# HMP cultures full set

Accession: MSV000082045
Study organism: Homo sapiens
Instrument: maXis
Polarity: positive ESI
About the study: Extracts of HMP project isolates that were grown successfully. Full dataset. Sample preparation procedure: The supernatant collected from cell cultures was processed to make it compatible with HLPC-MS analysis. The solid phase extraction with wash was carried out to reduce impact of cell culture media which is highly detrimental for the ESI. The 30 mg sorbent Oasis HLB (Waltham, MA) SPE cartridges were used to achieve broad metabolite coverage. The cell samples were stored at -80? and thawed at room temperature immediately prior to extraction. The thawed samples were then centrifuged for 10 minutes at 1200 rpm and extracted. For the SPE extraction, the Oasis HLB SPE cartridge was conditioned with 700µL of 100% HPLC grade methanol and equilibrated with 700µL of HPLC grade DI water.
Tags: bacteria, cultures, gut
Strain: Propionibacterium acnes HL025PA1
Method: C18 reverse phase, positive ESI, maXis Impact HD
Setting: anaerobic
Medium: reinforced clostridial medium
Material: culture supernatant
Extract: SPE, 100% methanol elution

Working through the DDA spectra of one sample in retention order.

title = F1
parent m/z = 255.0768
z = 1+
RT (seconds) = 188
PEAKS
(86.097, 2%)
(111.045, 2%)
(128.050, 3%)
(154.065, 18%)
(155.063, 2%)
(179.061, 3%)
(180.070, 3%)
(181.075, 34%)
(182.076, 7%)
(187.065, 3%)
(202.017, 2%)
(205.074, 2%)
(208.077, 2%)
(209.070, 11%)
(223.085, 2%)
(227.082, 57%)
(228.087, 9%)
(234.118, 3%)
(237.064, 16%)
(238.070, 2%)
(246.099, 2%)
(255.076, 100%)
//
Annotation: Likely formula C14H10N2O3 ([M+H]+, ion C14H11N2O3+).
Peak assignments: 128.050 = C9H6N+; 154.065 = C11H8N+; 179.061 = C12H7N2+; 181.075 = C12H9N2+; 209.070 = C13H9N2O+; 227.082 = C13H11N2O2+; 237.064 = C14H9N2O2+; 255.076 = C14H11N2O3+ precursor
Chance of each structure for C14H10N2O3 [M+H]+: 9H-Pyrido(3,4-b)indole-3-carboxylic acid, 1-acetyl-, CC(=O)c1nc(C(=O)O)cc2c1[nH]c1ccccc12, p=15%; O=C(O)c1cc2c([nH]c3ccccc32)c(C=CO)n1 (in silico), p=10%; not listed, p=75%

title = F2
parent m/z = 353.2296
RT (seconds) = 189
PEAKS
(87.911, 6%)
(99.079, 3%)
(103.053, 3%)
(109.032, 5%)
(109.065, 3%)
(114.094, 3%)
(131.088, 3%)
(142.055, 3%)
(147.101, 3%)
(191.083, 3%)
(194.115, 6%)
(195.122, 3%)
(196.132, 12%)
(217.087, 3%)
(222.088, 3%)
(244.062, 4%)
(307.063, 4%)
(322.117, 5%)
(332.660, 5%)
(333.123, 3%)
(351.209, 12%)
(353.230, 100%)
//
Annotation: Not annotated.

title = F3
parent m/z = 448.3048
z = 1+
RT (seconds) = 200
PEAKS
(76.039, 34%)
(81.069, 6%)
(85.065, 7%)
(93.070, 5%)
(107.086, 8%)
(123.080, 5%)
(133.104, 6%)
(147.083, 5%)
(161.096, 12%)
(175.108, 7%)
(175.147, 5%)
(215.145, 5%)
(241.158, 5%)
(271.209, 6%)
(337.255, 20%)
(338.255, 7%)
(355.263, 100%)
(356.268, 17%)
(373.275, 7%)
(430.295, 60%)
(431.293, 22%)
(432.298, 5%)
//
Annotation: Likely formula C26H41NO5 ([M+H]+, ion C26H42NO5+).
Peak assignments: 76.039 = C2H6NO2+; 81.069 = C6H9+; 85.065 = C5H9O+; 93.070 = C7H9+; 107.086 = C8H11+; 123.080 = C8H11O+; 161.096 = C11H13O+; 175.147 = C13H19+; 241.158 = C17H21O+; 355.263 = C24H35O2+; 373.275 = C24H37O3+; 430.295 = C26H40NO4+
Chance of each structure for C26H41NO5 [M+H]+: 7-oxo-glycolithocholate, CC(CCC(=O)NCC(=O)O)C1CCC2C3C(=O)CC4CC(O)CCC4(C)C3CCC12C, p=13%; CC(CCC(=O)NCC(=O)O)C1CCC2C3CC(=O)C4CC(O)CCC4(C)C3CCC12C (in silico), p=4%; not listed, p=83%

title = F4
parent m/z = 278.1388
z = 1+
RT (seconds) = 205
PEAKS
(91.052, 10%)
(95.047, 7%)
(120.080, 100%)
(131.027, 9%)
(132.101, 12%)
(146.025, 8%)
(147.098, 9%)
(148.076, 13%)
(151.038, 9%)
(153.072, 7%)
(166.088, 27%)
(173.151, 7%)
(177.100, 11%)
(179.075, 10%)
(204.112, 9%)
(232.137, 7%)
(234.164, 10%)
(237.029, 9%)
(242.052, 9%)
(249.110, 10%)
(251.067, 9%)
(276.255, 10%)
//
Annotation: Likely formula C15H19NO4 ([M+H]+, ion C15H20NO4+).
Peak assignments: 120.080 = C8H10N+; 132.101 = C6H14NO2+; 148.076 = C9H10NO+; 151.038 = C8H7O3+; 249.110 = C14H17O4+

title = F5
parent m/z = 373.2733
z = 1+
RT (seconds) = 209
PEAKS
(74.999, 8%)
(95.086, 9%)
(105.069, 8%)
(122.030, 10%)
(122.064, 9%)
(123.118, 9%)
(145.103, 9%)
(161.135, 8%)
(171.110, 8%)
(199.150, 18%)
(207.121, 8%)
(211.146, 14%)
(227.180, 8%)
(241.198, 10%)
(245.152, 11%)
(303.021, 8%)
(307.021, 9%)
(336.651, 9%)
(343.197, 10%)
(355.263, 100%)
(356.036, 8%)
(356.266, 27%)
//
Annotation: Ion formula C24H37O3+; adduct and structure open.
Peak assignments: 95.086 = C7H11+; 105.069 = C8H9+; 211.146 = C16H19+; 227.180 = C17H23+; 245.152 = C16H21O2+; 355.263 = C24H35O2+

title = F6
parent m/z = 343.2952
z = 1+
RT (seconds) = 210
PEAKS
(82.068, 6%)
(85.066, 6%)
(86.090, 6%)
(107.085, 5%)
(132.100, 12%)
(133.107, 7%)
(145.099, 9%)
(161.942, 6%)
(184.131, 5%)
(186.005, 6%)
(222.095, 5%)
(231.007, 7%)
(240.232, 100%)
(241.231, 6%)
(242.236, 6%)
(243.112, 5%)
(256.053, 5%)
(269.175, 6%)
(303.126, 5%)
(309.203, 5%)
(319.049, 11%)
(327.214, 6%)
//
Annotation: Ion formula C19H39N2O3+; adduct and structure open.
Peak assignments: 85.066 = C5H9O+; 107.085 = C8H11+; 240.232 = C15H30NO+

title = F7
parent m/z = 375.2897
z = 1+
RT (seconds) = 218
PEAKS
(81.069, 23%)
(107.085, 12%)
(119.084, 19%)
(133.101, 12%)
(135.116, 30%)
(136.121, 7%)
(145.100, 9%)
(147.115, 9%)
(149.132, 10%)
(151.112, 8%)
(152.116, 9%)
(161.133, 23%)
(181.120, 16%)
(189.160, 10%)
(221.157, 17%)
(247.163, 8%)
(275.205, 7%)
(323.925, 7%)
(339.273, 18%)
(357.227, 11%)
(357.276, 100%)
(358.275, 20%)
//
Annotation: Ion formula C24H39O3+; adduct and structure open.
Peak assignments: 81.069 = C6H9+; 107.085 = C8H11+; 133.101 = C10H13+; 135.116 = C10H15+; 145.100 = C11H13+; 149.132 = C11H17+; 151.112 = C10H15O+; 161.133 = C12H17+; 357.276 = C24H37O2+

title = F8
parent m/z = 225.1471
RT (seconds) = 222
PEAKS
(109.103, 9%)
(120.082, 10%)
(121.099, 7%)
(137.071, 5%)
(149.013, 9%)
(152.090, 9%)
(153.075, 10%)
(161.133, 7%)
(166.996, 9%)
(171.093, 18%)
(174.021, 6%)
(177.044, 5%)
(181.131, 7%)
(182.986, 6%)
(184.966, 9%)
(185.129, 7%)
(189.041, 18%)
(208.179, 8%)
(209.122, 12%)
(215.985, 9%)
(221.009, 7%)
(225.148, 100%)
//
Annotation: Not annotated.

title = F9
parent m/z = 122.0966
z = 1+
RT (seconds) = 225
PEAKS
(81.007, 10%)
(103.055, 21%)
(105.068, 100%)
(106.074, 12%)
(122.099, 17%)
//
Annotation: Ion formula C8H12N+; adduct and structure open.
Peak assignments: 105.068 = C8H9+

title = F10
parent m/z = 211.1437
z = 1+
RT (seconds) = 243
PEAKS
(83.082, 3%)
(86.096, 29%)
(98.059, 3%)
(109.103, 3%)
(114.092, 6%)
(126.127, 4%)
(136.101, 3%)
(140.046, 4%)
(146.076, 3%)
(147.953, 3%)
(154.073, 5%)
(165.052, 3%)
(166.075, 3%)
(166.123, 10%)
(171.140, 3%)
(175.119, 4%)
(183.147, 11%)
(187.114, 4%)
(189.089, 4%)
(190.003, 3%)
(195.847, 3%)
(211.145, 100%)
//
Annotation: Ion formula C11H19N2O2+; adduct and structure open. Likely class: Carboxylic acids and derivatives.
Peak assignments: 86.096 = C5H12N+; 98.059 = C5H8NO+; 114.092 = C6H12NO+; 126.127 = C8H16N+; 154.073 = C7H10N2O2+•; 166.123 = C10H16NO+; 183.147 = C10H19N2O+; 211.145 = C11H19N2O2+ precursor

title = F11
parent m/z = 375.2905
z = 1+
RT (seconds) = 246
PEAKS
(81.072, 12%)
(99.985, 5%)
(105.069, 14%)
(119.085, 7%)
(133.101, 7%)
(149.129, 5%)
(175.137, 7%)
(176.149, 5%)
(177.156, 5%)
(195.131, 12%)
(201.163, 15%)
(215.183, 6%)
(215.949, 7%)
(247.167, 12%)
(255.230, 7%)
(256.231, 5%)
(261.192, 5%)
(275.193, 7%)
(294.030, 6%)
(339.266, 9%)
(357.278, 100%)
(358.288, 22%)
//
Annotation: Ion formula C24H39O3+; adduct and structure open.
Peak assignments: 105.069 = C8H9+; 119.085 = C9H11+; 133.101 = C10H13+; 201.163 = C15H21+; 247.167 = C16H23O2+; 255.230 = C16H31O2+; 339.266 = C24H35O+; 357.278 = C24H37O2+; 358.288 = C24H38O2+•

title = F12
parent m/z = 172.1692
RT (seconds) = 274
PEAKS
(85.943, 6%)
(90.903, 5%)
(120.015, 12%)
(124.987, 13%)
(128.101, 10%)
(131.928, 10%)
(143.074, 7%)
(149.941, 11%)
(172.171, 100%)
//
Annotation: Unknown.

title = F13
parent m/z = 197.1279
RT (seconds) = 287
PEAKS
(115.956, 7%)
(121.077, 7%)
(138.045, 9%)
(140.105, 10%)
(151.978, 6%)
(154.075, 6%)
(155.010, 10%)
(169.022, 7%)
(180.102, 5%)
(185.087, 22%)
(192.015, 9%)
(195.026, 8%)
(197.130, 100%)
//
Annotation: Unassigned.

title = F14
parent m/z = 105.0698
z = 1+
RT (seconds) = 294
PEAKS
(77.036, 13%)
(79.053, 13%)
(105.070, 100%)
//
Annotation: Ion formula C8H9+; adduct and structure open.
Peak assignments: 79.053 = C6H7+; 105.070 = C8H9+ precursor
Chance of each structure for C8H10O [M+H-H2O]+: 1-Phenylethanol, CC(O)c1ccccc1, p=14%; 3-methylbenzyl alcohol, Cc1cccc(CO)c1, p=6%; 4-Methylbenzyl alcohol, Cc1ccc(CO)cc1, p=4%; not listed, p=76%

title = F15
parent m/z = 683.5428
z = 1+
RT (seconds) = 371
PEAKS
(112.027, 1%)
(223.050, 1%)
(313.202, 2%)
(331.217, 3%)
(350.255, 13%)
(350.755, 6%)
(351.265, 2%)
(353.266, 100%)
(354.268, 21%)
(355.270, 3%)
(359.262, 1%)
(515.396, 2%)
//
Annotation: Ion formula C38H76NaO8+; adduct and structure open.

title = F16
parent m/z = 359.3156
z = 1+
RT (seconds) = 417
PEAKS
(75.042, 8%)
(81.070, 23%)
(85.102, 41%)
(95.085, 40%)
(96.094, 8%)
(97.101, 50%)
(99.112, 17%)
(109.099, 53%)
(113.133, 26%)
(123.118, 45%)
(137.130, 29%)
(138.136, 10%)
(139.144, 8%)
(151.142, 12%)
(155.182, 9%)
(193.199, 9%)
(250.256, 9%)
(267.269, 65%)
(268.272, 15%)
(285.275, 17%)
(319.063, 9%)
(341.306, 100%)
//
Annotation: Ion formula C21H43O4+; adduct and structure open.
Peak assignments: 81.070 = C6H9+; 85.102 = C6H13+; 95.085 = C7H11+; 97.101 = C7H13+; 113.133 = C8H17+; 123.118 = C9H15+; 267.269 = C18H35O+; 341.306 = C21H41O3+

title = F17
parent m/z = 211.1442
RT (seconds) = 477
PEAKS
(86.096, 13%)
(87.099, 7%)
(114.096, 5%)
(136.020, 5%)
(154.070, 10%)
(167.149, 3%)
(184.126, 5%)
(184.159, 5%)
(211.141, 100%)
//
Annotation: Unassigned.

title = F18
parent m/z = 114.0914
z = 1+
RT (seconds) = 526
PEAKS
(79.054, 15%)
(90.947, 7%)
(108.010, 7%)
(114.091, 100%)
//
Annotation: Ion formula C6H12NO+; adduct and structure open.
Peak assignments: 79.054 = C6H7+; 114.091 = C6H12NO+ precursor

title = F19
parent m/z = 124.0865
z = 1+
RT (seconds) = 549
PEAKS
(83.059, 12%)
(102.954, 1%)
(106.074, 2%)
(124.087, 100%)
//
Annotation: Ion formula C6H10N3+; adduct and structure open.
Peak assignments: 83.059 = C4H7N2+; 124.087 = C6H10N3+ precursor
